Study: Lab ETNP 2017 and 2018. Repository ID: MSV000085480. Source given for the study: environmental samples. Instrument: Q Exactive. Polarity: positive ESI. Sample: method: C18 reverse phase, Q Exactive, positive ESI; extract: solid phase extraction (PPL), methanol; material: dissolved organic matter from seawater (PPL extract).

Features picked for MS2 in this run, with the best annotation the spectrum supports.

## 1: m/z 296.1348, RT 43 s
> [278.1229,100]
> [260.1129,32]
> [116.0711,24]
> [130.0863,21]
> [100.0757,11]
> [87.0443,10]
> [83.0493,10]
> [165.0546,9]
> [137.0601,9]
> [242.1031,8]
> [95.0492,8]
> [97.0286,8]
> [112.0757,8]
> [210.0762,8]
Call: C11H22NO8+; most likely C11H21NO8 as [M+H]+. No structure assigned. (p = 0.92).
Fragment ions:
  278.1229: C11H20NO7+ (H2O lost)
  260.1129: C11H18NO6+ (2 H2O lost)
  242.1031: C11H16NO5+ (3 H2O lost)
  210.0762: C10H12NO4+ (CH10O4 lost)
  165.0546: C9H9O3+ (C2H13NO5 lost)
  137.0601: C8H9O2+ (C3H13NO6 lost)
  130.0863: C6H12NO2+ (C5H10O6 lost)
  116.0711: C5H10NO2+ (C6H12O6 lost)
  112.0757: C6H10NO+ (C5H12O7 lost)
  100.0757: C5H10NO+ (C6H12O7 lost)
  97.0286: C5H5O2+ (C6H17NO6 lost)
  95.0492: C6H7O+
  87.0443: C4H7O2+
  83.0493: C5H7O+

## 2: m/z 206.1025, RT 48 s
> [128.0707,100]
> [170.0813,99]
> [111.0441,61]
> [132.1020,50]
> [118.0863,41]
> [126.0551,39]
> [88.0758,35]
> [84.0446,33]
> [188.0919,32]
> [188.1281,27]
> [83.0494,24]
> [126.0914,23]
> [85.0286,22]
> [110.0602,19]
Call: Ion formula C8H16NO5+; adduct and structure open. (p = 1.00).
Fragment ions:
  188.0919: C8H14NO4+ (H2O lost)
  170.0813: C8H12NO3+ (2 H2O lost)
  132.1020: C6H14NO2+ (C2H2O3 lost)
  128.0707: C6H10NO2+ (C2H6O3 lost)
  126.0914: C7H12NO+ (CH4O4 lost)
  126.0551: C6H8NO2+ (C2H8O3 lost)
  118.0863: C5H12NO2+ (C3H4O3 lost)
  111.0441: C6H7O2+ (C2H9NO3 lost)
  110.0602: C6H8NO+ (C2H8O4 lost)
  88.0758: C4H10NO+ (C4H6O4 lost)
  85.0286: C4H5O2+ (C4H11NO3 lost)
  84.0446: C4H6NO+ (C4H10O4 lost)
  83.0494: C5H7O+ (C3H9NO4 lost)

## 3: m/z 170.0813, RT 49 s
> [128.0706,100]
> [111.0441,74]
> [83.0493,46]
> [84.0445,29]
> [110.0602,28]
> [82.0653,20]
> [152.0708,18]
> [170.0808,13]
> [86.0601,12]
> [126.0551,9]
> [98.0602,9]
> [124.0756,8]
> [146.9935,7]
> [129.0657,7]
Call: Ion formula C8H12NO3+; adduct and structure open. (p = 1.00).
Fragment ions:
  170.0808: C8H12NO3+ (precursor)
  152.0708: C8H10NO2+ (H2O lost)
  128.0706: C6H10NO2+ (C2H2O lost)
  126.0551: C6H8NO2+ (C2H4O lost)
  124.0756: C7H10NO+ (CH2O2 lost)
  111.0441: C6H7O2+ (C2H5NO lost)
  110.0602: C6H8NO+ (C2H4O2 lost)
  98.0602: C5H8NO+ (C3H4O2 lost)
  86.0601: C4H8NO+ (C4H4O2 lost)
  84.0445: C4H6NO+ (C4H6O2 lost)
  83.0493: C5H7O+ (C3H5NO2 lost)
  82.0653: C5H8N+ (C3H4O3 lost)

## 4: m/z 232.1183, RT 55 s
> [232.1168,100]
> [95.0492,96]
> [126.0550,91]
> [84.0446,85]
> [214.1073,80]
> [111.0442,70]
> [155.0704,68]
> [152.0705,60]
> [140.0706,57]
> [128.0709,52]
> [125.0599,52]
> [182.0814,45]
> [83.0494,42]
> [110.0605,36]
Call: Ion formula C10H18NO5+; adduct and structure open. (p = 1.00).
Fragment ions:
  232.1168: C10H18NO5+ (precursor)
  214.1073: C10H16NO4+ (H2O lost)
  182.0814: C9H12NO3+ (CH6O2 lost)
  155.0704: C8H11O3+ (C2H7NO2 lost)
  152.0705: C8H10NO2+ (C2H8O3 lost)
  140.0706: C7H10NO2+ (C3H8O3 lost)
  128.0709: C6H10NO2+ (C4H8O3 lost)
  126.0550: C6H8NO2+ (C4H10O3 lost)
  125.0599: C7H9O2+ (C3H9NO3 lost)
  111.0442: C6H7O2+ (C4H11NO3 lost)
  110.0605: C6H8NO+ (C4H10O4 lost)
  95.0492: C6H7O+ (C4H11NO4 lost)
  84.0446: C4H6NO+ (C6H12O4 lost)
  83.0494: C5H7O+ (C5H11NO4 lost)

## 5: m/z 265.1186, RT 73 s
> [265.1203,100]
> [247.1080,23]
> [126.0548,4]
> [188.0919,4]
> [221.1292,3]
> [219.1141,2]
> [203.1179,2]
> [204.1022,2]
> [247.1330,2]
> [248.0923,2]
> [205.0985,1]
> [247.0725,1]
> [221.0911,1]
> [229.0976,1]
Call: No confident match or formula.

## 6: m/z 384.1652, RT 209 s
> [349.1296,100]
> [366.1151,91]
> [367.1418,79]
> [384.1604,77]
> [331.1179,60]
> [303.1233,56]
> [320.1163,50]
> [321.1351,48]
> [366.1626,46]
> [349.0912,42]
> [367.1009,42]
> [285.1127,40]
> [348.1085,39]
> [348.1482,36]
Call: Not annotated.

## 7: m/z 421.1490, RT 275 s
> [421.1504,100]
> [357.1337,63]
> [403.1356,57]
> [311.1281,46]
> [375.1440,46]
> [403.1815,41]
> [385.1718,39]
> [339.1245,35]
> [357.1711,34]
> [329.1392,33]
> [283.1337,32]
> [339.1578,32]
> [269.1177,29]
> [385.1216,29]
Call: Ion formula C21H25O9+; adduct and structure open. (p = 0.92).
Fragment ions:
  421.1504: C21H25O9+ (precursor)
  375.1440: C20H23O7+ (CH2O2 lost)
  357.1337: C20H21O6+ (CH2O2 + H2O lost)
  329.1392: C19H21O5+ (C2H4O4 lost)
  311.1281: C19H19O4+ (C2H6O5 lost)
  283.1337: C18H19O3+ (C3H6O6 lost)
  269.1177: C17H17O3+ (C4H8O6 lost)

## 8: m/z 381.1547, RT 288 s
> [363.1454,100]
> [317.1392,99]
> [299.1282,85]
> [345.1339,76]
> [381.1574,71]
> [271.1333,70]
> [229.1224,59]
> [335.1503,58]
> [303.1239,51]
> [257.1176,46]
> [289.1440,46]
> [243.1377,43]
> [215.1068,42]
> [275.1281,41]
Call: No annotation.

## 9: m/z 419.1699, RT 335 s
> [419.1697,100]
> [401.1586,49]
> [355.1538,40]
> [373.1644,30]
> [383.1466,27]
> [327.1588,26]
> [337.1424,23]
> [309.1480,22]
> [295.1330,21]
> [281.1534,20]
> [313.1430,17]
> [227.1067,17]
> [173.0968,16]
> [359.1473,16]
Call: Tentative composition C22H27O8+. (p = 0.73).
Fragment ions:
  419.1697: C22H27O8+ (precursor)
  401.1586: C22H25O7+ (H2O lost)
  373.1644: C21H25O6+ (CH2O2 lost)
  355.1538: C21H23O5+ (CH2O2 + H2O lost)
  327.1588: C20H23O4+ (C2H4O4 lost)
  313.1430: C19H21O4+ (C3H6O4 lost)
  309.1480: C20H21O3+ (C2H6O5 lost)
  295.1330: C19H19O3+ (C3H8O5 lost)
  281.1534: C19H21O2+ (C3H6O6 lost)
  227.1067: C15H15O2+ (C7H12O6 lost)
  173.0968: C12H13O+

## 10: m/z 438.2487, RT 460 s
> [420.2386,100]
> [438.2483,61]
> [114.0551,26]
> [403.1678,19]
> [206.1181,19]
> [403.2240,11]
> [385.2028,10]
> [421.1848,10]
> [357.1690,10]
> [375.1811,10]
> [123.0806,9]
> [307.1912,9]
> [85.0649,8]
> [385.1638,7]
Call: Tentative composition C23H36NO7+. (p = 0.75).
Fragment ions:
  438.2483: C23H36NO7+ (precursor)
  420.2386: C23H34NO6+ (H2O lost)
  375.1811: C21H27O6+ (C2H9NO lost)
  357.1690: C21H25O5+ (C2H11NO2 lost)
  307.1912: C18H27O4+ (C5H9NO3 lost)
  206.1181: C12H16NO2+
  123.0806: C8H11O+
  114.0551: C5H8NO2+
  85.0649: C5H9O+

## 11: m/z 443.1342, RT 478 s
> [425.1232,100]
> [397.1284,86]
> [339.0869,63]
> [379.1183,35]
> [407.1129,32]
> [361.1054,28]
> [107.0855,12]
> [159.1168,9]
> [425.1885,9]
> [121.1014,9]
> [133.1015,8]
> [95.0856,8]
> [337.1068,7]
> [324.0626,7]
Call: C23H23O9+; most likely C23H22O9 as [M+H]+. No structure assigned. (p = 0.95).
Fragment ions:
  425.1232: C23H21O8+ (H2O lost)
  407.1129: C23H19O7+ (2 H2O lost)
  397.1284: C22H21O7+ (CH2O2 lost)
  379.1183: C22H19O6+ (CH2O2 + H2O lost)
  339.0869: C19H15O6+ (C4H8O3 lost)
  337.1068: C20H17O5+ (C3H6O4 lost)
  159.1168: C12H15+
  133.1015: C10H13+
  121.1014: C9H13+
  107.0855: C8H11+
  95.0856: C7H11+

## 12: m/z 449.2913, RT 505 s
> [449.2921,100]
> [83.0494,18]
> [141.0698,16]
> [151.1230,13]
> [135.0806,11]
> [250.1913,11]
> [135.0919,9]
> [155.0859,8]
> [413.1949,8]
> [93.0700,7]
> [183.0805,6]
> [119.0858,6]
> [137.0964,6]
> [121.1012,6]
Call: Tentative composition C27H37N4O2+. (p = 0.57).
Fragment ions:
  449.2921: C27H37N4O2+ (precursor)
  250.1913: C14H24N3O+ (C13H13NO lost)
  183.0805: C13H11O+
  155.0859: C12H11+
  151.1230: C9H15N2+
  141.0698: C11H9+
  137.0964: C9H13O+
  135.0919: C8H11N2+
  135.0806: C9H11O+
  121.1012: C9H13+
  119.0858: C9H11+
  93.0700: C7H9+
  83.0494: C5H7O+

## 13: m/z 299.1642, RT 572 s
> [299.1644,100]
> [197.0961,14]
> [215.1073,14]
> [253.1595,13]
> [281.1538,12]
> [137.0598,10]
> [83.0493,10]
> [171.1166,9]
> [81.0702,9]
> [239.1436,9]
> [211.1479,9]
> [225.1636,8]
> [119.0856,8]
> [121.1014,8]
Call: Ion formula C19H23O3+; adduct and structure open. (p = 1.00).
Fragment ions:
  299.1644: C19H23O3+ (precursor)
  281.1538: C19H21O2+ (H2O lost)
  253.1595: C18H21O+ (CH2O2 lost)
  239.1436: C17H19O+ (C2H4O2 lost)
  225.1636: C17H21+ (C2H2O3 lost)
  215.1073: C14H15O2+ (C5H8O lost)
  211.1479: C16H19+ (C3H4O3 lost)
  197.0961: C14H13O+ (C5H10O2 lost)
  171.1166: C13H15+ (C6H8O3 lost)
  137.0598: C8H9O2+ (C11H14O lost)
  121.1014: C9H13+ (C10H10O3 lost)
  119.0856: C9H11+ (C10H12O3 lost)
  83.0493: C5H7O+
  81.0702: C6H9+

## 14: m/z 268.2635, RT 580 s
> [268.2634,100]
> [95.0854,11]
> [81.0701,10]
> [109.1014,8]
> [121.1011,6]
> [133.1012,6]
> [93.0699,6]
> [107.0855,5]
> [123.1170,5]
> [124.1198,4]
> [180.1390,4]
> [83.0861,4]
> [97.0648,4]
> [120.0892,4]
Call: Ion formula C17H34NO+; adduct and structure open. (p = 0.99).
Fragment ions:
  268.2634: C17H34NO+ (precursor)
  133.1012: C10H13+ (C7H21NO lost)
  123.1170: C9H15+ (C8H19NO lost)
  121.1011: C9H13+ (C8H21NO lost)
  109.1014: C8H13+ (C9H21NO lost)
  107.0855: C8H11+ (C9H23NO lost)
  97.0648: C6H9O+ (C11H25N lost)
  95.0854: C7H11+ (C10H23NO lost)
  93.0699: C7H9+ (C10H25NO lost)
  83.0861: C6H11+ (C11H23NO lost)
  81.0701: C6H9+ (C11H25NO lost)

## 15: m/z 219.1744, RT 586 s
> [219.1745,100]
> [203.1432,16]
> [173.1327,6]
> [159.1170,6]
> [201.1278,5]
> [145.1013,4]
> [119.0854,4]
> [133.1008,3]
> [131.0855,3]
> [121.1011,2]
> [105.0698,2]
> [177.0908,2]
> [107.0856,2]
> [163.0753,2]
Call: Ion formula C15H23O+; adduct and structure open. (p = 1.00).
Fragment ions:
  219.1745: C15H23O+ (precursor)
  203.1432: C14H19O+ (CH4 lost)
  173.1327: C13H17+ (C2H6O lost)
  159.1170: C12H15+ (C3H8O lost)
  145.1013: C11H13+ (C4H10O lost)
  133.1008: C10H13+ (C5H10O lost)
  131.0855: C10H11+ (C5H12O lost)
  121.1011: C9H13+ (C6H10O lost)
  119.0854: C9H11+ (C6H12O lost)
  107.0856: C8H11+ (C7H12O lost)
  105.0698: C8H9+ (C7H14O lost)

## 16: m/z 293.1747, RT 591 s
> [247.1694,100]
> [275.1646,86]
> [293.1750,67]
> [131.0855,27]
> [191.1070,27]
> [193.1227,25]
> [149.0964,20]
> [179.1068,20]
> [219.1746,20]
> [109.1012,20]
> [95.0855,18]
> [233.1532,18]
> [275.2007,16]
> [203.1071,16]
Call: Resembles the [M+H]+ spectrum of a known compound (CC(C(=O)O)=C1CCC2(C)CCC(=O)C(C)C2C1=O, m/z 265.1434); the precursor differs by +C2H4. Likely C17H24O4, observed as [M+H]+. The scaffold is a hypothesis.
Fragment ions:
  293.1750: C17H25O4+ (precursor)
  275.1646: C17H23O3+ (H2O lost)
  247.1694: C16H23O2+ (CH2O2 lost)
  233.1532: C15H21O2+ (C2H4O2 lost)
  219.1746: C15H23O+ (C2H2O3 lost)
  191.1070: C12H15O2+ (C5H10O2 lost)
  179.1068: C11H15O2+ (C6H10O2 lost)
  149.0964: C10H13O+ (C7H12O3 lost)
  131.0855: C10H11+ (C7H14O4 lost)
  109.1012: C8H13+ (C9H12O4 lost)
  95.0855: C7H11+ (C10H14O4 lost)

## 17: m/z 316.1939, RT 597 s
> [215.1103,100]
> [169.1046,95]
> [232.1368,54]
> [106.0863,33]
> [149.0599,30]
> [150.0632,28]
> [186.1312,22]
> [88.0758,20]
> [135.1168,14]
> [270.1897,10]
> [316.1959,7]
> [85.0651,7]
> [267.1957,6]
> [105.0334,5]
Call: C16H30NO3S+; most likely C16H29NO3S as [M+H]+. No structure assigned. (p = 0.92).
Fragment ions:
  316.1959: C16H30NO3S+ (precursor)
  270.1897: C15H28NOS+ (CH2O2 lost)
  267.1957: C16H27O3+ (H3NS lost)
  232.1368: C11H22NO2S+ (C5H8O lost)
  215.1103: C11H19O2S+ (C5H11NO lost)
  186.1312: C10H20NS+ (C6H10O3 lost)
  169.1046: C10H17S+ (C6H13NO3 lost)
  149.0599: C9H9O2+ (C7H21NOS lost)
  135.1168: C10H15+ (C6H15NO3S lost)
  106.0863: C4H12NO2+
  105.0334: C7H5O+
  88.0758: C4H10NO+
  85.0651: C5H9O+

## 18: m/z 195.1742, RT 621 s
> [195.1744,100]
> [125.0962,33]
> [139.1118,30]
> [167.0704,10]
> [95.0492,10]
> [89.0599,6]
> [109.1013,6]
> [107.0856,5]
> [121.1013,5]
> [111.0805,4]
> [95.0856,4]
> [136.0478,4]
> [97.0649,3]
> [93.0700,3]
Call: C13H23O+; most likely C13H22O as [M+H]+. No structure assigned. (p = 0.97).
Fragment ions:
  195.1744: C13H23O+ (precursor)
  139.1118: C9H15O+ (C4H8 lost)
  125.0962: C8H13O+ (C5H10 lost)
  121.1013: C9H13+ (C4H10O lost)
  111.0805: C7H11O+ (C6H12 lost)
  109.1013: C8H13+ (C5H10O lost)
  107.0856: C8H11+ (C5H12O lost)
  97.0649: C6H9O+ (C7H14 lost)
  95.0856: C7H11+ (C6H12O lost)
  95.0492: C6H7O+ (C7H16 lost)
  93.0700: C7H9+ (C6H14O lost)

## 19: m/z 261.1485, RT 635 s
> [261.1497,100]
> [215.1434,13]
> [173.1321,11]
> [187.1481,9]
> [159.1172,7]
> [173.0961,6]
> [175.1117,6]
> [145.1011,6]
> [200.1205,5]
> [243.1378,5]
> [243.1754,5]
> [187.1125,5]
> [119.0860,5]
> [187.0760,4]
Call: Ion formula C16H21O3+; adduct and structure open. (p = 1.00).
Fragment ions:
  261.1497: C16H21O3+ (precursor)
  243.1378: C16H19O2+ (H2O lost)
  215.1434: C15H19O+ (CH2O2 lost)
  200.1205: C14H16O+•
  187.1481: C14H19+ (C2H2O3 lost)
  187.1125: C13H15O+ (C3H6O2 lost)
  187.0760: C12H11O2+ (C4H10O lost)
  175.1117: C12H15O+ (C4H6O2 lost)
  173.1321: C13H17+ (C3H4O3 lost)
  173.0961: C12H13O+ (C4H8O2 lost)
  159.1172: C12H15+ (C4H6O3 lost)
  145.1011: C11H13+ (C5H8O3 lost)
  119.0860: C9H11+ (C7H10O3 lost)

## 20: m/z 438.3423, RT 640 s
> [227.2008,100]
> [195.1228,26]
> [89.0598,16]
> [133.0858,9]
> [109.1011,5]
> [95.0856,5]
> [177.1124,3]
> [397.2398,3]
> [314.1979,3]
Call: C22H48NO7+; most likely C22H44O7 as [M+NH4]+. No structure assigned. (p = 0.97).
Ranked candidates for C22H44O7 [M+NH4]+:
  0.44 CCCCCCCCCCCC(=O)OCCOCCOCCOCCOCCO
  0.56 something else
Fragment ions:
  227.2008: C14H27O2+
  195.1228: C8H19O5+
  133.0858: C6H13O3+
  109.1011: C8H13+
  95.0856: C7H11+
  89.0598: C4H9O2+

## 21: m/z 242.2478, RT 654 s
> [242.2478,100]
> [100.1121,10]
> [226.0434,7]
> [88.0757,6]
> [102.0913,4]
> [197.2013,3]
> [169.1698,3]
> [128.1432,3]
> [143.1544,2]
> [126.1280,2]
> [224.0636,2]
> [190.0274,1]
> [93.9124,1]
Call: Ion formula C15H32NO+; adduct and structure open. (p = 0.91).
Ranked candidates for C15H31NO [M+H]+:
  0.17 N-tridecylacetamide, CCCCCCCCCCCCCNC(C)=O
  0.04 N-pentyldecanamide, CCCCCCCCCC(=O)NCCCCC
  0.03 4-undecylmorpholine, CCCCCCCCCCCN1CCOCC1
  0.76 something else
Fragment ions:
  242.2478: C15H32NO+ (precursor)
  128.1432: C8H18N+ (C7H14O lost)
  126.1280: C8H16N+ (C7H16O lost)
  102.0913: C5H12NO+ (C10H20 lost)
  100.1121: C6H14N+ (C9H18O lost)
  88.0757: C4H10NO+ (C11H22 lost)

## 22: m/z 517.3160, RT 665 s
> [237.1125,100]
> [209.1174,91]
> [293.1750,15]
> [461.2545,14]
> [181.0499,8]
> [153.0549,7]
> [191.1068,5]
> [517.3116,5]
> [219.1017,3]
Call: Ion formula C30H45O7+; adduct and structure open. (p = 0.99).
Fragment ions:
  517.3116: C30H45O7+ (precursor)
  461.2545: C26H37O7+ (C4H8 lost)
  293.1750: C17H25O4+
  237.1125: C13H17O4+
  209.1174: C12H17O3+
  191.1068: C12H15O2+
  181.0499: C9H9O4+
  153.0549: C8H9O3+

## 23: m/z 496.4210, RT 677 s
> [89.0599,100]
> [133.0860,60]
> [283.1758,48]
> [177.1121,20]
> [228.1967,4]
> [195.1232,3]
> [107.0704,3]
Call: C26H58NO7+; most likely C26H54O7 as [M+NH4]+. No structure assigned. Likely class: Organooxygen compounds. (p = 0.91).
Ranked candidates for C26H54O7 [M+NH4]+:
  0.30 3,6,9,12,15,18-Hexaoxadotriacontan-1-ol, CCCCCCCCCCCCCCOCCOCCOCCOCCOCCOCCO
  0.07 CCCCCCCCCCCCC(C)OCCOCCOCCOCCOCCOCCO (in silico)
  0.63 something else
Fragment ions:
  283.1758: C12H27O7+
